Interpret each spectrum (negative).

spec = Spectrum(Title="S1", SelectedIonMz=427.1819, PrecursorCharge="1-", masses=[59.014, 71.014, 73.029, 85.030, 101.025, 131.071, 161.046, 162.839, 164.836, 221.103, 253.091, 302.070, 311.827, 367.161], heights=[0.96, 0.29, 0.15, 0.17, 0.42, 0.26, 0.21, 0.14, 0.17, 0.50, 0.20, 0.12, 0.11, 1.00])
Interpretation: Composition C17H31O12-; not identified further. Likely class: Organooxygen compounds. Collision energy 27.5.
Peak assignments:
  59.014 = C2H3O2-
  71.014 = C3H3O2-
  73.029 = C3H5O2-
  85.030 = C4H5O2-
  101.025 = C4H5O3-
  131.071 = C6H11O3-
  161.046 = C6H9O5-
  221.103 = C9H17O6-
  367.161 = C15H27O10-

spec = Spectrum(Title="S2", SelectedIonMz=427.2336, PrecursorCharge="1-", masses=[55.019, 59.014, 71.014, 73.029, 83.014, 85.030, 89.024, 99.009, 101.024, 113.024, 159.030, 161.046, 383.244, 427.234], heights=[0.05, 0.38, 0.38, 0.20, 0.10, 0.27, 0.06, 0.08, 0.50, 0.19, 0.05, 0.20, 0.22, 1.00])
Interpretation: Composition C22H35O8-; not identified further. Collision energy 27.5.
Peak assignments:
  55.019 = C3H3O-
  59.014 = C2H3O2-
  71.014 = C3H3O2-
  73.029 = C3H5O2-
  83.014 = C4H3O2-
  85.030 = C4H5O2-
  89.024 = C3H5O3-
  99.009 = C4H3O3-
  101.024 = C4H5O3-
  113.024 = C5H5O3-
  159.030 = C6H7O5-
  161.046 = C6H9O5-
  383.244 = C21H35O6-
  427.234 = C22H35O8- precursor

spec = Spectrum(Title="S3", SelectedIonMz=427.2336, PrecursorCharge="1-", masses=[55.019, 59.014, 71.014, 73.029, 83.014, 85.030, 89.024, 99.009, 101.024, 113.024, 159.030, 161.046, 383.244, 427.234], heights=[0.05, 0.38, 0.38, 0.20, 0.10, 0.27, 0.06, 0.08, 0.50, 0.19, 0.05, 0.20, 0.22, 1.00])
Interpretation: Composition C22H35O8-; not identified further. Collision energy 27.5.
Peak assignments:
  55.019 = C3H3O-
  59.014 = C2H3O2-
  71.014 = C3H3O2-
  73.029 = C3H5O2-
  83.014 = C4H3O2-
  85.030 = C4H5O2-
  89.024 = C3H5O3-
  99.009 = C4H3O3-
  101.024 = C4H5O3-
  113.024 = C5H5O3-
  159.030 = C6H7O5-
  161.046 = C6H9O5-
  383.244 = C21H35O6-
  427.234 = C22H35O8- precursor

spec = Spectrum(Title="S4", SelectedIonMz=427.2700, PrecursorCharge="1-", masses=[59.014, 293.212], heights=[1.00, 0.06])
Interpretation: Composition C23H39O7-; not identified further. Collision energy 27.5.
Peak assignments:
  59.014 = C2H3O2-
  293.212 = C18H29O3-

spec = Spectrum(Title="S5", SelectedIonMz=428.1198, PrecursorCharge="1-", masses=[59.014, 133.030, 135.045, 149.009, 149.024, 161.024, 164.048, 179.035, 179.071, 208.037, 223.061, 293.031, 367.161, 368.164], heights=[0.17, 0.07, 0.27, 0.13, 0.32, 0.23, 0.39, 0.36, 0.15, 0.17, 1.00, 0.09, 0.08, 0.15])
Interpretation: Ion formula probably C18H22NO11-. Collision energy 27.5.
Peak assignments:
  59.014 = C2H3O2-
  133.030 = C8H5O2-
  135.045 = C8H7O2-
  149.009 = C4H5O6-
  149.024 = C8H5O3-
  161.024 = C9H5O3-
  164.048 = C9H8O3-•
  179.035 = C9H7O4-
  179.071 = C10H11O3-
  208.037 = C10H8O5-•
  223.061 = C11H11O5-
  293.031 = C13H9O8-

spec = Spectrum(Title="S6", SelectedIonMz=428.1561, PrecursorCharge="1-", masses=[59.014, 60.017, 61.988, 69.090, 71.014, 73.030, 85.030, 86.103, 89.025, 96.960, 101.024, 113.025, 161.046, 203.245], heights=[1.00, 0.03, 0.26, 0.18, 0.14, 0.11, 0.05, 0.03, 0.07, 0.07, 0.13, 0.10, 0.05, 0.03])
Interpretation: Ion formula probably C19H26NO10-. Collision energy 27.5.
Peak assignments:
  59.014 = C2H3O2-
  71.014 = C3H3O2-
  73.030 = C3H5O2-
  85.030 = C4H5O2-
  89.025 = C3H5O3-
  101.024 = C4H5O3-
  113.025 = C5H5O3-
  161.046 = C6H9O5-

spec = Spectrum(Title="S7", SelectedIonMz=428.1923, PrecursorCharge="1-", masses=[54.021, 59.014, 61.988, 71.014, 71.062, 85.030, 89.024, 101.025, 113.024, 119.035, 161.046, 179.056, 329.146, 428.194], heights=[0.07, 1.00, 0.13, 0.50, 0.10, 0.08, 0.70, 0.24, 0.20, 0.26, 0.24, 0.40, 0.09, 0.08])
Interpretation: Composition C20H30NO9-; not identified further. Collision energy 27.5.
Peak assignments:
  59.014 = C2H3O2-
  71.014 = C3H3O2-
  85.030 = C4H5O2-
  89.024 = C3H5O3-
  101.025 = C4H5O3-
  113.024 = C5H5O3-
  119.035 = C4H7O4-
  161.046 = C6H9O5-
  179.056 = C6H11O6-
  428.194 = C20H30NO9- precursor

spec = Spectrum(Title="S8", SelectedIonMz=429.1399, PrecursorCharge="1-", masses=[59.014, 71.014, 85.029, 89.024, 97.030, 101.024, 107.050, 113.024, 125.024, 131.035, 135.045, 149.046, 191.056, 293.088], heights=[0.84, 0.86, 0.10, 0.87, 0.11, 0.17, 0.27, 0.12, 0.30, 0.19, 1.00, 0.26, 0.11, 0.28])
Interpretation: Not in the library, but it fragments like Phenyl 6-O-[(2R,3R,4R)-3,4-dihydroxy-4-(hydroxymethyl)tetrahydro-2-furanyl]-beta-D-glucopyranoside (OCC1(O)COC(OCC2OC(Oc3ccccc3)C(O)C(O)C2O)C1O) offset by +42.0106 = +C2H2O. 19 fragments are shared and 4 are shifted. That gives C19H26O11 ([M-H]-). Reads as an acetyl group added. The formula is firmer than the structure. Collision energy 27.5.
Peak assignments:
  59.014 = C2H3O2-
  71.014 = C3H3O2-
  85.029 = C4H5O2-
  89.024 = C3H5O3-
  97.030 = C5H5O2-
  101.024 = C4H5O3-
  113.024 = C5H5O3-
  125.024 = C6H5O3-
  131.035 = C5H7O4-
  135.045 = C8H7O2-
  149.046 = C5H9O5-
  191.056 = C7H11O6-
  293.088 = C11H17O9-

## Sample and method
Organism listed for the study: Sagittaria trifolia
Acquired on: Q Exactive
Data set: Reference metabolome of Sagittaria trifolia, several tissues, redundant spectra removed
